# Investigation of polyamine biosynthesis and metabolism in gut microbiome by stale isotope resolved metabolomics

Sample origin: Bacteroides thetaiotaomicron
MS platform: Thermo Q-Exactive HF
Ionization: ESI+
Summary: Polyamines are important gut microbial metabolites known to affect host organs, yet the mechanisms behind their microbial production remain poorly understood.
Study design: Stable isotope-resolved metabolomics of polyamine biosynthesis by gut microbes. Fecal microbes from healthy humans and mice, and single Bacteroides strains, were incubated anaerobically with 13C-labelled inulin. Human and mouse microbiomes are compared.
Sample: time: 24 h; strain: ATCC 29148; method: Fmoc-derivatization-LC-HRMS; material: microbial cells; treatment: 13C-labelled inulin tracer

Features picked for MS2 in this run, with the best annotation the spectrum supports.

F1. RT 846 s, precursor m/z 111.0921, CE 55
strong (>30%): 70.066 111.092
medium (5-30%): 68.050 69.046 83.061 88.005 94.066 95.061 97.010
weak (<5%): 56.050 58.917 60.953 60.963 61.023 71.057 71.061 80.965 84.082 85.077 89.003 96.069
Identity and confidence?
Composition C6H11N2+; not identified further.
Peaks:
56.050 = C3H6N+ (C3H5N lost)
68.050 = C4H6N+ (C2H5N lost)
69.046 = C3H5N2+ (C3H6 lost)
70.066 = C4H8N+ (C2H3N lost)
71.061 = C3H7N2+ (C3H4 lost)
83.061 = C4H7N2+ (C2H4 lost)
84.082 = C5H10N+ (HCN lost)
85.077 = C4H9N2+ (C2H2 lost)
94.066 = C6H8N+ (NH3 lost)
95.061 = C5H7N2+ (CH4 lost)
111.092 = C6H11N2+ precursor

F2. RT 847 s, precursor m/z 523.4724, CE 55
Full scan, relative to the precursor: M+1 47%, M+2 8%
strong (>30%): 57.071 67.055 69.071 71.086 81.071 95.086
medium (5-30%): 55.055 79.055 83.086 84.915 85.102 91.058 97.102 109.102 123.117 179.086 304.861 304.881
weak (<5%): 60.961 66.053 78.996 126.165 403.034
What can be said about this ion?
Likely formula C33H64O5 ([M+H-H2O]+, ion C33H63O4+). Likely class: Glycerolipids.
Peaks:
55.055 = C4H7+
57.071 = C4H9+
67.055 = C5H7+
69.071 = C5H9+
71.086 = C5H11+
79.055 = C6H7+
81.071 = C6H9+
83.086 = C6H11+
85.102 = C6H13+
95.086 = C7H11+
97.102 = C7H13+
109.102 = C8H13+
123.117 = C9H15+

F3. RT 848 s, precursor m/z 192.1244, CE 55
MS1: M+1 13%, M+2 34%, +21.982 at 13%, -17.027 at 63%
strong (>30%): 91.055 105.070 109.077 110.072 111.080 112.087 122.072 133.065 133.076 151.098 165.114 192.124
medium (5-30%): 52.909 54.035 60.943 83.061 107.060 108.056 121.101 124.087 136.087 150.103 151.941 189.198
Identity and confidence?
Composition C9H14N5+; not identified further.
Peaks:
54.035 = C3H4N+ (C6H10N4 lost)
83.061 = C4H7N2+ (C5H7N3 lost)
107.060 = C6H7N2+ (C3H7N3 lost)
108.056 = C5H6N3+ (C4H8N2 lost)
109.077 = C6H9N2+ (C3H5N3 lost)
110.072 = C5H8N3+ (C4H6N2 lost)
112.087 = C5H10N3+ (C4H4N2 lost)
122.072 = C6H8N3+ (C3H6N2 lost)
124.087 = C6H10N3+ (C3H4N2 lost)
133.065 = C7H7N3+•
133.076 = C8H9N2+ (CH5N3 lost)
136.087 = C7H10N3+ (C2H4N2 lost)
150.103 = C8H12N3+ (CH2N2 lost)
151.098 = C7H11N4+ (C2H3N lost)
165.114 = C8H13N4+ (HCN lost)
192.124 = C9H14N5+ precursor

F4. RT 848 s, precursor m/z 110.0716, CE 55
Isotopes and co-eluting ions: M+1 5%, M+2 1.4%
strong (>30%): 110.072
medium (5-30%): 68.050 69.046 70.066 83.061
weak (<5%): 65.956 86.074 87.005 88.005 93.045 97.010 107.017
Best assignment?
Composition C5H8N3+; not identified further.
Peaks:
68.050 = C4H6N+ (CH2N2 lost)
69.046 = C3H5N2+ (C2H3N lost)
70.066 = C4H8N+ (CN2 lost)
83.061 = C4H7N2+ (HCN lost)
93.045 = C5H5N2+ (NH3 lost)
110.072 = C5H8N3+ precursor

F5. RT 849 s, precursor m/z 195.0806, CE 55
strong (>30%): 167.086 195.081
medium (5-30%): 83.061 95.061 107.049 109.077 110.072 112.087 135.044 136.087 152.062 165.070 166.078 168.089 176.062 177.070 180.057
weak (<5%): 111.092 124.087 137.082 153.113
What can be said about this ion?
Composition C14H11O+; not identified further.
Peaks:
107.049 = C7H7O+ (C7H4 lost)
152.062 = C12H8+•
165.070 = C13H9+ (CH2O lost)
167.086 = C13H11+ (CO lost)
177.070 = C14H9+ (H2O lost)
195.081 = C14H11O+ precursor

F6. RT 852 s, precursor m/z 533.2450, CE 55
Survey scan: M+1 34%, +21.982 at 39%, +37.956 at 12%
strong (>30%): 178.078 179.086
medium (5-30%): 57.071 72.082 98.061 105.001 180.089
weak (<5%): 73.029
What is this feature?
Composition C34H33N2O4+; not identified further.
Peaks:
57.071 = C4H9+
72.082 = C4H10N+
73.029 = C3H5O2+
98.061 = C5H8NO+
178.078 = C14H10+•
179.086 = C14H11+

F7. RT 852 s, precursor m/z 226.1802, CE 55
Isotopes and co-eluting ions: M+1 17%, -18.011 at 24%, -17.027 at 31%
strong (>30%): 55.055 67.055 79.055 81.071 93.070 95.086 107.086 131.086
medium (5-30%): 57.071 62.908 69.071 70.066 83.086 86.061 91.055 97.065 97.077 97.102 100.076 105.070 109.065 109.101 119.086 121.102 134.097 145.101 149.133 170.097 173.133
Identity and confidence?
Composition C13H24NO2+; not identified further.
Peaks:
55.055 = C4H7+ (C9H17NO2 lost)
57.071 = C4H9+ (C9H15NO2 lost)
67.055 = C5H7+ (C8H17NO2 lost)
69.071 = C5H9+ (C8H15NO2 lost)
70.066 = C4H8N+ (C9H16O2 lost)
79.055 = C6H7+ (C7H17NO2 lost)
81.071 = C6H9+ (C7H15NO2 lost)
83.086 = C6H11+ (C7H13NO2 lost)
86.061 = C4H8NO+ (C9H16O lost)
91.055 = C7H7+ (C6H17NO2 lost)
93.070 = C7H9+ (C6H15NO2 lost)
95.086 = C7H11+ (C6H13NO2 lost)
97.065 = C6H9O+ (C7H15NO lost)
97.102 = C7H13+ (C6H11NO2 lost)
100.076 = C5H10NO+ (C8H14O lost)
105.070 = C8H9+ (C5H15NO2 lost)
107.086 = C8H11+ (C5H13NO2 lost)
109.065 = C7H9O+ (C6H15NO lost)
109.101 = C8H13+ (C5H11NO2 lost)
119.086 = C9H11+ (C4H13NO2 lost)
121.102 = C9H13+ (C4H11NO2 lost)
131.086 = C10H11+ (C3H13NO2 lost)
145.101 = C11H13+ (C2H11NO2 lost)
149.133 = C11H17+ (C2H7NO2 lost)
173.133 = C13H17+ (2 H2O + NH3 lost)

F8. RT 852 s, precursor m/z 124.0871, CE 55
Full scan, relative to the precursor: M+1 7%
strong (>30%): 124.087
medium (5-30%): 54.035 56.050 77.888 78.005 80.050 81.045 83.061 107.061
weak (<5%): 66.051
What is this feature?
Composition C6H10N3+; not identified further.
Peaks:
54.035 = C3H4N+ (C3H6N2 lost)
56.050 = C3H6N+ (C3H4N2 lost)
80.050 = C5H6N+ (CH4N2 lost)
81.045 = C4H5N2+ (C2H5N lost)
83.061 = C4H7N2+ (C2H3N lost)
107.061 = C6H7N2+ (NH3 lost)
124.087 = C6H10N3+ precursor

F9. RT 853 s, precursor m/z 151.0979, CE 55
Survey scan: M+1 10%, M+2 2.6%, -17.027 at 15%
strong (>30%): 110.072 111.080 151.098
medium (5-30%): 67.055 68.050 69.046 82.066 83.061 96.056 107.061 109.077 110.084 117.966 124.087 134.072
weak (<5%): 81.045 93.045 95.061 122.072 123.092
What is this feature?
Composition C7H11N4+; not identified further.
Peaks:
67.055 = C5H7+ (C2H4N4 lost)
68.050 = C4H6N+ (C3H5N3 lost)
69.046 = C3H5N2+ (C4H6N2 lost)
81.045 = C4H5N2+ (C3H6N2 lost)
82.066 = C5H8N+ (C2H3N3 lost)
83.061 = C4H7N2+ (C3H4N2 lost)
93.045 = C5H5N2+ (C2H6N2 lost)
95.061 = C5H7N2+ (C2H4N2 lost)
96.056 = C4H6N3+ (C3H5N lost)
107.061 = C6H7N2+ (CH4N2 lost)
109.077 = C6H9N2+ (CH2N2 lost)
110.072 = C5H8N3+ (C2H3N lost)
122.072 = C6H8N3+ (CH3N lost)
124.087 = C6H10N3+ (HCN lost)
134.072 = C7H8N3+ (NH3 lost)
151.098 = C7H11N4+ precursor

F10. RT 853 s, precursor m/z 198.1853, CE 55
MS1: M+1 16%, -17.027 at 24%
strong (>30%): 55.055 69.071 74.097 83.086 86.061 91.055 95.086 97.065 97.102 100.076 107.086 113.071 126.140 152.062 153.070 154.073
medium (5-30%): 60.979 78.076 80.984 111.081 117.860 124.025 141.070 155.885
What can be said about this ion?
Composition C12H24NO+; not identified further.
Ranked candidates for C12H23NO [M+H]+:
Azacyclotridecan-2-one, O=C1CCCCCCCCCCCN1 (0.11)
N-Octyl-2-pyrrolidone, CCCCCCCCN1CCCC1=O (0.05)
other (0.84)
Peaks:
55.055 = C4H7+ (C8H17NO lost)
69.071 = C5H9+ (C7H15NO lost)
74.097 = C4H12N+ (C8H12O lost)
83.086 = C6H11+ (C6H13NO lost)
86.061 = C4H8NO+ (C8H16 lost)
91.055 = C7H7+ (C5H17NO lost)
95.086 = C7H11+ (C5H13NO lost)
97.065 = C6H9O+ (C6H15N lost)
97.102 = C7H13+ (C5H11NO lost)
100.076 = C5H10NO+ (C7H14 lost)
107.086 = C8H11+ (C4H13NO lost)
111.081 = C7H11O+ (C5H13N lost)

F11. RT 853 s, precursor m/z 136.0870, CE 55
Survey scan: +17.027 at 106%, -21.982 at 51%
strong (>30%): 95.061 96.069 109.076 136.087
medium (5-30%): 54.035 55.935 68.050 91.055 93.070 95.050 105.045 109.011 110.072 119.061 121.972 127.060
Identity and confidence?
Composition C7H10N3+; not identified further.
Peaks:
54.035 = C3H4N+ (C4H6N2 lost)
68.050 = C4H6N+ (C3H4N2 lost)
95.061 = C5H7N2+ (C2H3N lost)
105.045 = C6H5N2+ (CH5N lost)
109.076 = C6H9N2+ (HCN lost)
110.072 = C5H8N3+ (C2H2 lost)
119.061 = C7H7N2+ (NH3 lost)
136.087 = C7H10N3+ precursor

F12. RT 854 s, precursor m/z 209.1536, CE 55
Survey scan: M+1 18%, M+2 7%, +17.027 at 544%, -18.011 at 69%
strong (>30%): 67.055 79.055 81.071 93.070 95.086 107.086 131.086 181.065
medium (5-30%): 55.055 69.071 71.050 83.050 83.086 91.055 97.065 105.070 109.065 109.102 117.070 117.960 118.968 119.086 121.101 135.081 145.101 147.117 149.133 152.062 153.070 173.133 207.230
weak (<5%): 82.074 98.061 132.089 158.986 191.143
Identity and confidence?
Composition C13H21O2+; not identified further.
Peaks:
55.055 = C4H7+ (C9H14O2 lost)
67.055 = C5H7+ (C8H14O2 lost)
69.071 = C5H9+ (C8H12O2 lost)
71.050 = C4H7O+ (C9H14O lost)
79.055 = C6H7+ (C7H14O2 lost)
81.071 = C6H9+ (C7H12O2 lost)
83.050 = C5H7O+ (C8H14O lost)
83.086 = C6H11+ (C7H10O2 lost)
91.055 = C7H7+ (C6H14O2 lost)
93.070 = C7H9+ (C6H12O2 lost)
95.086 = C7H11+ (C6H10O2 lost)
97.065 = C6H9O+ (C7H12O lost)
105.070 = C8H9+ (C5H12O2 lost)
107.086 = C8H11+ (C5H10O2 lost)
109.065 = C7H9O+ (C6H12O lost)
109.102 = C8H13+ (C5H8O2 lost)
119.086 = C9H11+ (C4H10O2 lost)
121.101 = C9H13+ (C4H8O2 lost)
131.086 = C10H11+ (C3H10O2 lost)
135.081 = C9H11O+ (C4H10O lost)
145.101 = C11H13+ (C2H8O2 lost)
147.117 = C11H15+ (C2H6O2 lost)
149.133 = C11H17+ (C2H4O2 lost)
173.133 = C13H17+ (2 H2O lost)
191.143 = C13H19O+ (H2O lost)

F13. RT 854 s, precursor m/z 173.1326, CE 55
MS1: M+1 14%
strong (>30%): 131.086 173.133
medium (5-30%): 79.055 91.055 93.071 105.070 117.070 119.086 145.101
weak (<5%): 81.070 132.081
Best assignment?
Composition C13H17+; not identified further.
Peaks:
79.055 = C6H7+ (C7H10 lost)
81.070 = C6H9+ (C7H8 lost)
91.055 = C7H7+ (C6H10 lost)
93.071 = C7H9+ (C6H8 lost)
105.070 = C8H9+ (C5H8 lost)
117.070 = C9H9+ (C4H8 lost)
119.086 = C9H11+ (C4H6 lost)
131.086 = C10H11+ (C3H6 lost)
145.101 = C11H13+ (C2H4 lost)
173.133 = C13H17+ precursor

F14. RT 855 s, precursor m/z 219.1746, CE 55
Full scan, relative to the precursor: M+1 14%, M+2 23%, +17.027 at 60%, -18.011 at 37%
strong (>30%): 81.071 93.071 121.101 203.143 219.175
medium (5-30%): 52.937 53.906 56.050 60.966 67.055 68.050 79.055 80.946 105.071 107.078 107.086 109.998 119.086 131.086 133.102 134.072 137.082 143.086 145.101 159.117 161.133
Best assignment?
Composition C15H23O+; not identified further.
Peaks:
67.055 = C5H7+ (C10H16O lost)
79.055 = C6H7+ (C9H16O lost)
81.071 = C6H9+ (C9H14O lost)
93.071 = C7H9+ (C8H14O lost)
105.071 = C8H9+ (C7H14O lost)
107.086 = C8H11+ (C7H12O lost)
119.086 = C9H11+ (C6H12O lost)
121.101 = C9H13+ (C6H10O lost)
131.086 = C10H11+ (C5H12O lost)
133.102 = C10H13+ (C5H10O lost)
145.101 = C11H13+ (C4H10O lost)
159.117 = C12H15+ (C3H8O lost)
161.133 = C12H17+ (C3H6O lost)
203.143 = C14H19O+ (CH4 lost)
219.175 = C15H23O+ precursor

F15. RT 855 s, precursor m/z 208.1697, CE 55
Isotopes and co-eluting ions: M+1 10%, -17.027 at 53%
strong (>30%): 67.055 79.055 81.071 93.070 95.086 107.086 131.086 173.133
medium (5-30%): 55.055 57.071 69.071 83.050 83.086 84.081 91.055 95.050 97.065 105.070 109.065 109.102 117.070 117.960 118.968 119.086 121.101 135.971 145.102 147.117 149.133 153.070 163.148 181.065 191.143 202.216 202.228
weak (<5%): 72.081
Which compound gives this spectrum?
Composition C13H22NO+; not identified further.
Peaks:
55.055 = C4H7+ (C9H15NO lost)
57.071 = C4H9+ (C9H13NO lost)
67.055 = C5H7+ (C8H15NO lost)
69.071 = C5H9+ (C8H13NO lost)
72.081 = C4H10N+ (C9H12O lost)
79.055 = C6H7+ (C7H15NO lost)
81.071 = C6H9+ (C7H13NO lost)
83.050 = C5H7O+ (C8H15N lost)
83.086 = C6H11+ (C7H11NO lost)
84.081 = C5H10N+ (C8H12O lost)
91.055 = C7H7+ (C6H15NO lost)
93.070 = C7H9+ (C6H13NO lost)
95.050 = C6H7O+ (C7H15N lost)
95.086 = C7H11+ (C6H11NO lost)
97.065 = C6H9O+ (C7H13N lost)
105.070 = C8H9+ (C5H13NO lost)
107.086 = C8H11+ (C5H11NO lost)
109.065 = C7H9O+ (C6H13N lost)
109.102 = C8H13+ (C5H9NO lost)
119.086 = C9H11+ (C4H11NO lost)
121.101 = C9H13+ (C4H9NO lost)
131.086 = C10H11+ (C3H11NO lost)
145.102 = C11H13+ (C2H9NO lost)
147.117 = C11H15+ (C2H7NO lost)
149.133 = C11H17+ (C2H5NO lost)
163.148 = C12H19+ (CH3NO lost)
173.133 = C13H17+ (H2O + NH3 lost)
191.143 = C13H19O+ (NH3 lost)

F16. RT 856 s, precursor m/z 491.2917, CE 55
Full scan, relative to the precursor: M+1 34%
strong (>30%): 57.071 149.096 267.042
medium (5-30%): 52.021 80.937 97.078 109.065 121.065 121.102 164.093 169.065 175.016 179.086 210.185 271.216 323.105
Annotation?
Likely formula C28H43O5P ([M+H]+, ion C28H44O5P+).
Peaks:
57.071 = C4H9+
109.065 = C7H9O+
121.065 = C8H9O+
121.102 = C9H13+
149.096 = C10H13O+
169.065 = C12H9O+
175.016 = C6H8O4P+
179.086 = C14H11+
267.042 = C12H12O5P+
323.105 = C16H20O5P+ (C12H24 lost)

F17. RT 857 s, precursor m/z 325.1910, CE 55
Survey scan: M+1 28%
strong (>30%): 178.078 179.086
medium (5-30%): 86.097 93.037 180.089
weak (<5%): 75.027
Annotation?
Composition C20H25N2O2+; not identified further. Likely class: Fluorenes.
Peaks:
86.097 = C5H12N+
178.078 = C14H10+•
179.086 = C14H11+ (C6H14N2O2 lost)

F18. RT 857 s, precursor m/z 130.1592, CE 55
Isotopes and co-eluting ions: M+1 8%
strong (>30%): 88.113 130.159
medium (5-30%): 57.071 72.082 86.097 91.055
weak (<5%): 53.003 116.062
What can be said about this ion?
Composition C8H20N+; not identified further. Likely class: Organonitrogen compounds.
Peaks:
57.071 = C4H9+ (C4H11N lost)
72.082 = C4H10N+ (C4H10 lost)
86.097 = C5H12N+ (C3H8 lost)
88.113 = C5H14N+ (C3H6 lost)
130.159 = C8H20N+ precursor
